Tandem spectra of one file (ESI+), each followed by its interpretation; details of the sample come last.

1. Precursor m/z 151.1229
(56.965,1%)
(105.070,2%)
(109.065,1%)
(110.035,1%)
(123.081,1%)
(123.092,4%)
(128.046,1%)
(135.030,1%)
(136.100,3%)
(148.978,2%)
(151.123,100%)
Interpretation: Likely formula C9H14N2 ([M+H]+, ion C9H15N2+). tR 0.6 min.
Candidates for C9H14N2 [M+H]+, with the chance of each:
- Diethylmethyl pyrazine, CCc1ncc(C)nc1CC: 0.47
- 3,5-diethyl-2-methylpyrazine, CCc1cnc(C)c(CC)n1: 0.09
- 2-ethyl-3,5,6-trimethylpyrazine, CCc1nc(C)c(C)nc1C: 0.04
- not listed: 0.40
Peak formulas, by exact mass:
- 151.123: C9H15N2+ (precursor)
- 136.100: C8H12N2+•
- 123.092: C7H11N2+ (C2H4 lost)
- 105.070: C8H9+ (CH6N2 lost)

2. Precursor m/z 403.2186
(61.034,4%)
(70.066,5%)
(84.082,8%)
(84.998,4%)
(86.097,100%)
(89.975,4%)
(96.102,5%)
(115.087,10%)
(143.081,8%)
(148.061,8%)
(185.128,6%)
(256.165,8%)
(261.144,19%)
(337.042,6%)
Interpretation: Likely formula C17H30N4O7 ([M+H]+, ion C17H31N4O7+). Class: Polypeptides. tR 0.6 min.
Peak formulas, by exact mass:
- 261.144: C11H21N2O5+
- 185.128: C9H17N2O2+
- 148.061: C5H10NO4+
- 143.081: C6H11N2O2+
- 115.087: C5H11N2O+
- 86.097: C5H12N+
- 84.082: C5H10N+
- 70.066: C4H8N+

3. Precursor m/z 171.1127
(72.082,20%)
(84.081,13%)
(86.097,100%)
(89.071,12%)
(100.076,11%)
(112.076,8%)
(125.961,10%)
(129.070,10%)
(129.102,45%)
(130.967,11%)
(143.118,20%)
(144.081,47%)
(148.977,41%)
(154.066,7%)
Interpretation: Ion formula C8H15N2O2+; adduct and structure open. tR 0.6 min.
Peak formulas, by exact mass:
- 143.118: C7H15N2O+ (CO lost)
- 129.102: C6H13N2O+ (C2H2O lost)
- 112.076: C6H10NO+ (C2H5NO lost)
- 100.076: C5H10NO+ (C3H5NO lost)
- 89.071: C3H9N2O+ (C5H6O lost)
- 86.097: C5H12N+ (C3H3NO2 lost)
- 84.081: C5H10N+ (C3H5NO2 lost)
- 72.082: C4H10N+ (C4H5NO2 lost)

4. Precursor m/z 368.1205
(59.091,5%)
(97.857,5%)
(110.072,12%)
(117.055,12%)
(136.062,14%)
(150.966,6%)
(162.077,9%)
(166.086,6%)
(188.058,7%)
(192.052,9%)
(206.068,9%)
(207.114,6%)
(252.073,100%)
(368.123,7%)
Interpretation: Likely formula C14H17N5O7 ([M+H]+, ion C14H18N5O7+). Class: Purine nucleosides. tR 0.6 min.
Candidates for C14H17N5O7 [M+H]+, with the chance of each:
- O=C(O)CC(Nc1ncnc2c1ncn2C1CC(O)C(CO)O1)C(=O)O (in silico): 0.21
- not listed: 0.79
Peak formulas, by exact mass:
- 368.123: C14H18N5O7+ (precursor)
- 252.073: C9H10N5O4+
- 206.068: C8H8N5O2+
- 192.052: C7H6N5O2+
- 188.058: C8H6N5O+
- 166.086: C9H12NO2+
- 117.055: C5H9O3+
- 110.072: C5H8N3+

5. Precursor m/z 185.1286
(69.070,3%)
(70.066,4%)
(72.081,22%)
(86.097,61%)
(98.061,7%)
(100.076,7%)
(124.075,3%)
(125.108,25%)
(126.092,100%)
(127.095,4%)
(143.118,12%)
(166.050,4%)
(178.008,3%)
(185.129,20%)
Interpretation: Likely formula C9H16N2O2 ([M+H]+, ion C9H17N2O2+). tR 0.6 min.
Candidates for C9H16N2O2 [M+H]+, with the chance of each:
- N-[3-(2-oxopyrrolidin-1-yl)propyl]acetamide, CC(=O)NCCCN1CCCC1=O: 0.25
- N-(4-acetamidobutyl)prop-2-enamide, C=CC(=O)NCCCCNC(C)=O (in silico): 0.03
- not listed: 0.72
Peak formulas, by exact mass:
- 185.129: C9H17N2O2+ (precursor)
- 143.118: C7H15N2O+ (C2H2O lost)
- 126.092: C7H12NO+ (C2H5NO lost)
- 125.108: C7H13N2+ (C2H4O2 lost)
- 100.076: C5H10NO+ (C4H7NO lost)
- 98.061: C5H8NO+ (C4H9NO lost)
- 86.097: C5H12N+ (C4H5NO2 lost)
- 72.081: C4H10N+
- 70.066: C4H8N+

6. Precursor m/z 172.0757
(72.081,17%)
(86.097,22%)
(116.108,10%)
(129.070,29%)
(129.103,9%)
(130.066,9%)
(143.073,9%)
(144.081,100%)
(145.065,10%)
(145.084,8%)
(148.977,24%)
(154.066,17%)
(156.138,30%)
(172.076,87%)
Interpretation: Ion formula C11H10NO+; adduct and structure open. tR 0.7 min.
Peak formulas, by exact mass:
- 172.076: C11H10NO+ (precursor)
- 154.066: C11H8N+ (H2O lost)
- 145.065: C10H9O+ (HCN lost)
- 144.081: C10H10N+ (CO lost)
- 130.066: C9H8N+ (C2H2O lost)
- 129.070: C10H9+ (HNCO lost)

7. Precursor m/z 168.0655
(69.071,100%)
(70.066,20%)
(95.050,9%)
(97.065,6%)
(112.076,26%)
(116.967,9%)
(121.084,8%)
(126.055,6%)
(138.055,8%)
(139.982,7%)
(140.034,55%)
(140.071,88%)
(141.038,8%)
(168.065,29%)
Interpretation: Ion formula C8H10NO3+; adduct and structure open. tR 0.7 min.
Peak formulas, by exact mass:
- 168.065: C8H10NO3+ (precursor)
- 140.071: C7H10NO2+ (CO lost)
- 140.034: C6H6NO3+ (C2H4 lost)
- 138.055: C7H8NO2+ (CH2O lost)
- 126.055: C6H8NO2+ (C2H2O lost)
- 112.076: C6H10NO+ (C2O2 lost)
- 97.065: C6H9O+ (C2HNO2 lost)
- 95.050: C6H7O+ (C2H3NO2 lost)
- 70.066: C4H8N+ (C4H2O3 lost)
- 69.071: C5H9+ (C3HNO3 lost)

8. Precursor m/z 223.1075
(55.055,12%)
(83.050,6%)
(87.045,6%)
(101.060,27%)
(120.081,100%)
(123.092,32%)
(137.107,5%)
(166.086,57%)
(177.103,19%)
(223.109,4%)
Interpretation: [M+H]+ of C11H14N2O3: Glycyl-phenylalanine, NCC(=O)NC(Cc1ccccc1)C(=O)O, or an isomer much like it. Class: Carboxylic acids and derivatives. tR 0.8 min.
Candidates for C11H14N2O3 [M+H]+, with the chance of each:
- Glycyl-phenylalanine, NCC(=O)NC(Cc1ccccc1)C(=O)O: 0.91
- not listed: 0.09
Peak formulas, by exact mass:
- 223.109: C11H15N2O3+ (precursor)
- 177.103: C10H13N2O+ (CH2O2 lost)
- 166.086: C9H12NO2+ (C2H3NO lost)
- 137.107: C8H13N2+ (C3H2O3 lost)
- 123.092: C7H11N2+
- 120.081: C8H10N+
- 101.060: C5H9O2+
- 87.045: C4H7O2+
- 83.050: C5H7O+
- 55.055: C4H7+

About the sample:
Organism: Rattus norvegicus
Mass spectrometer: Q Exactive
Study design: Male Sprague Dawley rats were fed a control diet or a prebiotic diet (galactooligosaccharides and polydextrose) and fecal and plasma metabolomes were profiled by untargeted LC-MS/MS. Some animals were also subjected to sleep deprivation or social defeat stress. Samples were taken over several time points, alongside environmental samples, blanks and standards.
Material: feces
Method: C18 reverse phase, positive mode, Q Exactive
Extract: methanol-water methanol-water (1:1)
Sleep: ad libitum
Latitude and longitude as deposited: 42.06 N, 87.67 W
Time: time point 4
Strain: Sprague Dawley
Treatment: control diet
Dataset: ONR Primary - Stool and Plasma
